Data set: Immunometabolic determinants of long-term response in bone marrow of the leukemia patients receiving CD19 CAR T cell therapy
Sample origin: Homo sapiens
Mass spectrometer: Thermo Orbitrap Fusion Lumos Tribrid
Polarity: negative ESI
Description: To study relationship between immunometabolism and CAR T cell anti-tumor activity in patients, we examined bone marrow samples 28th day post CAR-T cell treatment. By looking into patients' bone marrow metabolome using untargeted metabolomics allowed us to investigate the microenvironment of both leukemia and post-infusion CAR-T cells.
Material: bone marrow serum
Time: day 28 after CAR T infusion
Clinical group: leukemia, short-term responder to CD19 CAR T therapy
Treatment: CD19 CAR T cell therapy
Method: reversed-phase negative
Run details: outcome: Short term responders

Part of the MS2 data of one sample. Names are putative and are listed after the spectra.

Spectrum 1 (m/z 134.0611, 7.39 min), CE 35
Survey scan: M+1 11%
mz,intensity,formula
92.050,100,C6H6N- (C2H2O lost)
134.060,19,C8H8NO- (precursor)
41.003,9,C2HO- (C6H7N lost)
41.998,7,CNO- (C7H8 lost)
Spectrum 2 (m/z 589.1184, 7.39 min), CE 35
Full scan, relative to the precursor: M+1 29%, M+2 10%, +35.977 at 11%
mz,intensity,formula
198.022,100,C8H8NO3S-
294.054,49,
295.057,43,
199.025,42,
134.060,21,C8H8NO-
135.064,8,
Spectrum 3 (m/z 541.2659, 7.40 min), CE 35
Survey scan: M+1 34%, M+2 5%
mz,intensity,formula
541.264,100,C27H41O11- (precursor)
75.008,81,C2H3O3-
113.024,73,C5H5O3-
85.029,53,C4H5O2-
125.060,18,C7H9O2-
71.013,11,C3H3O2-
301.180,6,C19H25O3-
95.013,6,C5H3O2-
72.993,6,C2HO3-
99.008,6,C4H3O3-
335.222,5,
87.008,5,C3H3O3-
157.013,4,C6H5O5-
129.019,4,C5H5O4-
116.011,4,
Spectrum 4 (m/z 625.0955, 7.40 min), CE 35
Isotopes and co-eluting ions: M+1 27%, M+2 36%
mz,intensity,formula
294.054,100,
198.022,67,C8H8NO3S-
134.060,7,C8H8NO-
Spectrum 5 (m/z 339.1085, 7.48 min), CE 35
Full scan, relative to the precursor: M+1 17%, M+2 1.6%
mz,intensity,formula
148.052,100,C9H8O2-•
113.024,79,C5H5O3-
85.029,61,C4H5O2-
59.013,53,C2H3O2-
163.076,39,C10H11O2-
71.013,34,C3H3O2-
99.008,31,C4H3O3-
95.013,27,C5H3O2-
75.008,22,C2H3O3-
87.008,16,C3H3O3-
57.034,13,C3H5O-
117.019,10,C4H5O4-
80.965,9,
129.019,7,C5H5O4-
103.003,6,C3H3O4-
89.024,6,C3H5O3-
115.003,6,C4H3O4-
175.024,5,C6H7O6-
Spectrum 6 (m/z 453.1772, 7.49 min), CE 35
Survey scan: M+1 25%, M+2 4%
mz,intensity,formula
113.024,100,C5H5O3-
85.029,75,C4H5O2-
233.154,66,C15H21O2-
453.176,43,C22H29O10- (precursor)
59.013,42,C2H3O2-
71.013,34,C3H3O2-
75.008,34,C2H3O3-
99.008,34,C4H3O3-
112.985,30,
276.135,28,C16H20O4-•
95.013,28,C5H3O2-
232.146,25,C15H20O2-•
87.008,21,C3H3O3-
277.142,19,C16H21O4-
163.076,18,C10H11O2-
175.024,15,C6H7O6-
117.019,13,C4H5O4-
103.003,10,C3H3O4-
150.068,9,
129.019,9,C5H5O4-
57.034,8,
165.091,7,
Spectrum 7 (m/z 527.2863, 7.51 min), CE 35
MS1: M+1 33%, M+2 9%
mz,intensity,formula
527.284,100,C27H43O10- (precursor)
75.008,63,C2H3O3-
113.024,41,C5H5O3-
85.029,34,C4H5O2-
71.013,7,C3H3O2-
174.955,6,
72.993,6,C2HO3-
95.014,4,C5H3O2-
458.965,4,
358.371,3,
254.075,3,
61.983,3,
Spectrum 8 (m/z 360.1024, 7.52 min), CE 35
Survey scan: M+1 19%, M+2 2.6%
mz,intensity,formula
146.048,100,C8H6N2O-•
147.019,8,
147.056,7,C8H7N2O-
360.101,5,C17H18N3O4S- (precursor)
211.017,5,
132.032,4,
Spectrum 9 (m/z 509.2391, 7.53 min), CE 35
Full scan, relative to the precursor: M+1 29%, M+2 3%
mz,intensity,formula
509.237,100,C26H37O10- (precursor)
75.008,96,C2H3O3-
113.024,90,C5H5O3-
85.029,81,C4H5O2-
333.206,37,C20H29O4-
95.013,20,C5H3O2-
59.013,10,C2H3O2-
71.014,9,C3H3O2-
157.013,9,C6H5O5-
87.008,8,C3H3O3-
129.019,7,C5H5O4-
356.963,7,
458.311,6,
318.140,6,
174.955,6,
72.993,6,C2HO3-
142.880,6,
161.893,5,
Spectrum 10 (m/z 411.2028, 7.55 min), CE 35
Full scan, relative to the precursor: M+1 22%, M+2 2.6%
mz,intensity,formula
75.008,100,C2H3O3-
113.024,75,C5H5O3-
85.029,65,C4H5O2-
411.201,43,C21H31O8- (precursor)
71.013,42,C3H3O2-
72.993,30,C2HO3-
59.013,26,C2H3O2-
87.008,23,C3H3O3-
57.034,14,C3H5O-
99.008,10,C4H3O3-
193.035,9,C6H9O7-
129.019,9,C5H5O4-
73.029,9,C3H5O2-
117.019,8,C4H5O4-
115.003,7,C4H3O4-
387.321,6,
167.001,6,
258.890,5,
113.869,5,
95.013,5,C5H3O2-
299.680,5,
320.393,5,
Spectrum 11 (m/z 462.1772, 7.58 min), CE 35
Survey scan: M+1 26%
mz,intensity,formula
113.024,100,C5H5O3-
271.120,65,C16H17NO3-•
85.029,56,C4H5O2-
286.144,44,C17H20NO3-
59.013,32,C2H3O2-
95.013,26,C5H3O2-
99.008,24,C4H3O3-
71.013,22,C3H3O2-
175.024,16,C6H7O6-
75.008,14,C2H3O3-
87.008,12,C3H3O3-
462.176,11,C23H28NO9- (precursor)
117.019,10,C4H5O4-
270.112,9,C16H16NO3-
129.019,8,C5H5O4-
57.034,6,C3H5O-
103.003,6,C3H3O4-
115.003,5,C4H3O4-
Spectrum 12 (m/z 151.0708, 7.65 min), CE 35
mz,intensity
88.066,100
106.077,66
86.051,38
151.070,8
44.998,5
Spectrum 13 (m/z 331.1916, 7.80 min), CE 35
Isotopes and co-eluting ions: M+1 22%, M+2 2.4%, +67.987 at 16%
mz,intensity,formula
125.060,100,C7H9O2-
282.125,25,
297.148,22,C19H21O3- (CH6O lost)
189.091,19,C12H13O2-
331.190,16,C20H27O4- (precursor)
107.050,16,C7H7O-
123.081,16,C8H11O-
135.081,10,C9H11O-
97.065,9,C6H9O-
163.017,8,
143.011,7,
187.000,5,
104.928,5,
Spectrum 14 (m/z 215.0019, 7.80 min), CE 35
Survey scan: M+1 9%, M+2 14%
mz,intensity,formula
135.044,100,C8H7O2- (SO3 lost)
79.957,9,
128.995,4,
116.995,4,
Spectrum 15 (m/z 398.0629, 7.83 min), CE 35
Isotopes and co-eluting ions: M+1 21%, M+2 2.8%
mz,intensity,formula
182.029,100,C5H9FNO3S-
114.022,16,
398.061,6,C16H14F2N3O5S- (precursor)
Spectrum 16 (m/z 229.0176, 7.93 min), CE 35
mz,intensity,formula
134.037,100,C8H6O2-•
92.995,100,
149.060,55,C9H9O2- (SO3 lost)
79.957,39,
142.992,22,
68.995,16,
112.985,10,
140.995,6,
57.034,4,C3H5O-
Spectrum 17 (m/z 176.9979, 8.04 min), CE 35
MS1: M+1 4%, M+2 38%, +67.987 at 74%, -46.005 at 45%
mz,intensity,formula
92.995,100,C3F3- (CH2F2O2 lost)
44.998,11,CHO2-
113.001,9,C3HF4- (CHFO2 lost)
128.995,4,C3HF4O- (CHFO lost)
Spectrum 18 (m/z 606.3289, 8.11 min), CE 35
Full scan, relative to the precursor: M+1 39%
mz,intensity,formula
606.327,100,C32H48NO10- (precursor)
74.024,99,C2H4NO2-
75.008,59,C2H3O3-
85.029,46,C4H5O2-
113.024,43,C5H5O3-
71.013,30,C3H3O2-
430.295,27,
87.008,14,C3H3O3-
117.019,7,C4H5O4-
72.993,7,C2HO3-
99.008,7,C4H3O3-
95.013,6,C5H3O2-
116.011,5,
262.846,4,
129.019,4,C5H5O4-
Spectrum 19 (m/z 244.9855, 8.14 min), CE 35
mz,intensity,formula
180.989,100,C4H2F4NaO2- (CHFO2 lost)
68.995,70,
87.008,53,C3H3O3-
128.995,26,C3H3FNaO3-
59.013,26,C2H3O2-
92.995,13,
90.999,12,C3HF2O-
156.990,12,C4HF4O2- (CH2FNaO2 lost)
176.996,11,
68.998,11,C3HO2-
130.992,11,C3H2F2NaO2-
118.993,9,C4HF2O2-
143.071,9,
57.034,8,
212.141,8,
140.995,7,
97.065,7,
111.005,7,
143.077,7,
212.125,7,
103.906,6,
Spectrum 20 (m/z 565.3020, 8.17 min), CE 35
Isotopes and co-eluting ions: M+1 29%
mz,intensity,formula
75.008,100,C2H3O3-
113.024,94,C5H5O3-
565.300,88,C30H45O10- (precursor)
85.029,72,C4H5O2-
193.034,48,C6H9O7-
281.247,47,C18H33O2-
72.993,28,C2HO3-
71.013,28,C3H3O2-
389.268,22,C24H37O4-
95.013,11,C5H3O2-
87.008,10,C3H3O3-
99.008,10,C4H3O3-
175.024,10,C6H7O6-
101.024,10,C4H5O3-
157.013,9,C6H5O5-
371.258,9,C24H35O3-
133.014,9,C4H5O5-
73.029,8,C3H5O2-
116.011,8,
89.024,8,C3H5O3-
103.003,7,C3H3O4-
131.034,7,C5H7O4-
Spectrum 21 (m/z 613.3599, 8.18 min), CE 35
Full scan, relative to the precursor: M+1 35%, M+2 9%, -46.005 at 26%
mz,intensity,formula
613.358,100,C32H53O11- (precursor)
75.008,46,C2H3O3-
113.024,36,C5H5O3-
85.029,30,C4H5O2-
71.013,15,C3H3O2-
87.008,7,C3H3O3-
99.008,4,C4H3O3-
72.993,4,C2HO3-
95.013,3,C5H3O2-
116.928,3,
129.019,2,C5H5O4-
117.018,2,C4H5O4-
495.332,2,
157.013,2,C6H5O5-
Spectrum 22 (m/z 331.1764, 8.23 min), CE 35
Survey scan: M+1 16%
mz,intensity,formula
75.008,100,C2H3O3-
85.029,79,C4H5O2-
113.024,33,C5H5O3-
57.034,26,C3H5O-
331.175,24,C16H27O7- (precursor)
104.928,17,
59.013,14,C2H3O2-
178.992,14,
87.008,13,C3H3O3-
187.001,11,
143.011,11,
159.005,11,
128.996,9,
140.995,9,
71.013,8,C3H3O2-
163.017,8,
139.000,8,
95.013,8,C5H3O2-
55.019,8,C3H3O-
72.993,7,C2HO3-
152.996,7,
206.987,7,
Spectrum 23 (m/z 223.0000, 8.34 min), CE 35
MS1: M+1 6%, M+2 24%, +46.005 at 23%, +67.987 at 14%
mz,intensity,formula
116.995,100,C5F3-
92.995,20,C3F3-
154.992,15,
182.987,14,
68.995,10,CF3-
142.992,5,C4F5- (C2H2F2O lost)
132.990,4,
Spectrum 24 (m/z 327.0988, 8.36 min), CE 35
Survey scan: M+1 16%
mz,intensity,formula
106.066,100,C7H8N-
150.055,14,C8H8NO2-
239.118,13,C15H15N2O- (C2O4 lost)
102.948,11,
146.938,6,
120.045,5,C7H6NO-
57.034,4,C3H5O-
Spectrum 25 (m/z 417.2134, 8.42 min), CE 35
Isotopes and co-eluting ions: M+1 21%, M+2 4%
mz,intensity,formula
113.024,100,C5H5O3-
85.029,69,C4H5O2-
59.013,61,C2H3O2-
71.013,59,C3H3O2-
75.008,55,C2H3O3-
417.212,50,C20H33O9- (precursor)
72.993,46,C2HO3-
87.008,39,C3H3O3-
112.985,27,
241.180,25,C14H25O3-
193.035,21,C6H9O7-
95.013,15,C5H3O2-
57.034,15,C3H5O-
73.029,14,C3H5O2-
101.024,13,C4H5O3-
68.995,12,
99.008,11,C4H3O3-
103.003,10,C3H3O4-
89.024,9,C3H5O3-
94.994,7,
116.011,7,
131.034,7,C5H7O4-

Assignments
1 (134.0611): The ion is C8H8NO-. May be an in-source fragment.
2 (589.1184): The ion is C24H25N6O8S2-. Class: Benzene and substituted derivatives. This ion alone may not settle the call. (p = 0.98)
3 (541.2659): The ion is C27H41O11-. Class: Steroids and steroid derivatives.
4 (625.0955): The ion is C24H26ClN6O8S2-. This ion alone may not settle the call.
5 (339.1085): The ion is C16H19O8-. Class: Organooxygen compounds.
6 (453.1772): C22H30O10, seen as [M-H]-. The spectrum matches alpha-CEHC glucuronide, Cc1c(C)c2c(c(C)c1OC1OC(C(=O)O)C(O)C(O)C1O)CCC(C)(CCC(=O)O)O2 (MSI level 2). A positional isomer or stereoisomer could give the same spectrum. Class: Organic oxygen compounds / Organooxygen compounds.
7 (527.2863): Tentative composition C27H43O10-.
8 (360.1024): C17H19N3O4S, seen as [M-H]-; assigned to Omeprazole sulfone, COc1ccc2nc(S(=O)(=O)Cc3ncc(C)c(OC)c3C)[nH]c2c1. Class: Benzimidazoles. (p = 0.98).
Chance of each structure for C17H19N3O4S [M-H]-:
- Omeprazole sulfone, COc1ccc2nc(S(=O)(=O)Cc3ncc(C)c(OC)c3C)[nH]c2c1 (98%)
- something else (2%)
9 (509.2391): Ion C26H37O10-, likely [M-H]- of C26H38O10; structure open. (p = 0.95)
10 (411.2028): Ion C21H31O8-, likely [M-H]- of C21H32O8; structure open.
11 (462.1772): Ion C23H28NO9-, likely [M-H]- of C23H29NO9; structure open.
12 (151.0708): Unassigned.
13 (331.1916): The ion is C20H27O4-. Class: Steroids and steroid derivatives.
14 (215.0019): Ion C8H7O5S-, likely [M-H]- of C8H8O5S; structure open. Class: Organic sulfuric acids and derivatives.
Chance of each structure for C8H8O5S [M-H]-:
- (5-ethenyl-2-hydroxyphenyl)oxidanesulfonic acid, C=Cc1ccc(O)c(OS(=O)(=O)O)c1 (13%)
- (4-ethenyl-2-hydroxyphenyl) hydrogen sulfate, C=Cc1ccc(OS(=O)(=O)O)c(O)c1 (in silico) (4%)
- something else (83%)
15 (398.0629): Ion C16H14F2N3O5S-, likely [M-H]- of C16H15F2N3O5S; structure open. Class: Benzimidazoles.
Chance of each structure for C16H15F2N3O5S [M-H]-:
- COc1ccnc(CS(=O)(=O)c2nc3ccc(OC(F)F)cc3[nH]2)c1OC (53%)
- something else (47%)
16 (229.0176): Ion C9H9O5S-, likely [M-H]- of C9H10O5S; structure open. Class: Organic sulfuric acids and derivatives.
Chance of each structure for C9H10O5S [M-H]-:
- [2-hydroxy-5-(prop-2-en-1-yl)phenyl]oxidanesulfonic acid, C=CCc1ccc(O)c(OS(=O)(=O)O)c1 (6%)
- 4-vinylguaiacol sulfate, C=Cc1ccc(OS(=O)(=O)O)c(OC)c1 (6%)
- something else (88%)
17 (176.9979): The ion is C4H2F5O2-.
18 (606.3289): Ion C32H48NO10-, likely [M-H]- of C32H49NO10; structure open. Class: Steroids and steroid derivatives. (p = 0.94).
Chance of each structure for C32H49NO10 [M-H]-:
- CC(CCC(=O)NCC(=O)O)C1CCC2C3CC=C4CC(OC5OC(C(=O)O)C(O)C(O)C5O)CCC4(C)C3CCC12C (in silico) (17%)
- something else (83%)
19 (244.9855): The ion is C5H3F5NaO4-. This ion alone may not settle the call. (p = 0.97)
20 (565.3020): Ion C30H45O10-, likely [M-H]- of C30H46O10; structure open. Class: Steroids and steroid derivatives.
21 (613.3599): Tentative composition C32H53O11-. (p = 0.88)
22 (331.1764): Ion C16H27O7-, likely [M-H]- of C16H28O7; structure open. (p = 0.95).
Chance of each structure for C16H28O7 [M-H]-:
- CC1CCC(C(C)C)C(OC2OC(C(=O)O)C(O)C(O)C2O)C1 (10%)
- something else (90%)
23 (223.0000): The ion is C6H2F7O-.
24 (327.0988): Ion C17H15N2O5-, likely [M-H]- of C17H16N2O5; structure open.
25 (417.2134): Ion C20H33O9-, likely [M-H]- of C20H34O9; structure open. (p = 0.96)
